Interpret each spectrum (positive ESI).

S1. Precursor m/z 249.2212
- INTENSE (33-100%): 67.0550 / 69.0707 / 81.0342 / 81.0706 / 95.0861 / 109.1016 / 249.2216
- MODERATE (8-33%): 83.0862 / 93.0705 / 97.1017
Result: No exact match. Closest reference: FA 18:2 ([M+H-H2O]+ 263.2369), shifted by -14.0157 (-CH2). That gives C17H29O+. The link is tentative. RT = 5.9 min.
Peaks:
67.0550 C5H7+
69.0707 C5H9+
81.0342 C5H5O+
81.0706 C6H9+
83.0862 C6H11+
93.0705 C7H9+
95.0861 C7H11+
97.1017 C7H13+
109.1016 C8H13+
249.2216 C17H29O+ precursor

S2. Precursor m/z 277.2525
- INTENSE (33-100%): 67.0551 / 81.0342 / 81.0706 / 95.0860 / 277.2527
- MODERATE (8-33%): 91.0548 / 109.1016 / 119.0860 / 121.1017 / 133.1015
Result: Ion formula C19H33O+; adduct and structure open. RT = 6.1 min.
Peaks:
67.0551 C5H7+
81.0342 C5H5O+
81.0706 C6H9+
91.0548 C7H7+
95.0860 C7H11+
109.1016 C8H13+
119.0860 C9H11+
121.1017 C9H13+
133.1015 C10H13+
277.2527 C19H33O+ precursor

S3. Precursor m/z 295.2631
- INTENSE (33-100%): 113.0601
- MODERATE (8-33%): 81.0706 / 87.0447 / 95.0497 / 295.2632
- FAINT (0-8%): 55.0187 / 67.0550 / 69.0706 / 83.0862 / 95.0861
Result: Ion formula C19H35O2+; adduct and structure open. RT = 6.1 min.
Peaks:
55.0187 C3H3O+
67.0550 C5H7+
69.0706 C5H9+
81.0706 C6H9+
83.0862 C6H11+
87.0447 C4H7O2+
95.0497 C6H7O+
95.0861 C7H11+
113.0601 C6H9O2+
295.2632 C19H35O2+ precursor

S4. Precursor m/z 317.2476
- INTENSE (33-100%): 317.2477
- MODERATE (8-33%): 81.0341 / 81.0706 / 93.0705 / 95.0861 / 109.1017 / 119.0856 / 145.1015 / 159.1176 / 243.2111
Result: Ion formula C21H33O2+; adduct and structure open. RT = 6.1 min.
Peaks:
81.0341 C5H5O+
81.0706 C6H9+
93.0705 C7H9+
95.0861 C7H11+
109.1017 C8H13+
119.0856 C9H11+
145.1015 C11H13+
159.1176 C12H15+
243.2111 C18H27+
317.2477 C21H33O2+ precursor

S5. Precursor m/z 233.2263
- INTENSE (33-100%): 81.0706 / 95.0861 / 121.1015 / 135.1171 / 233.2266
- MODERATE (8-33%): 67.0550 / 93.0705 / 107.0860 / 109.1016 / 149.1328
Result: Ion formula C17H29+; adduct and structure open. RT = 6.2 min.
Peaks:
67.0550 C5H7+
81.0706 C6H9+
93.0705 C7H9+
95.0861 C7H11+
107.0860 C8H11+
109.1016 C8H13+
121.1015 C9H13+
135.1171 C10H15+
149.1328 C11H17+
233.2266 C17H29+ precursor

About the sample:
Organism or sample type: Homo sapiens
MS platform: Q Exactive
Run details: material: feces; treatment: anti-inflammatory diet; time: visit T1; extract: methanol-water (1:1); clinical group: rheumatoid arthritis; method: C18 reverse phase, ESI positive, Q Exactive
Title: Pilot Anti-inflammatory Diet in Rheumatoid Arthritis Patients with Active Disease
Tags: rheumatoid arthritis, diet
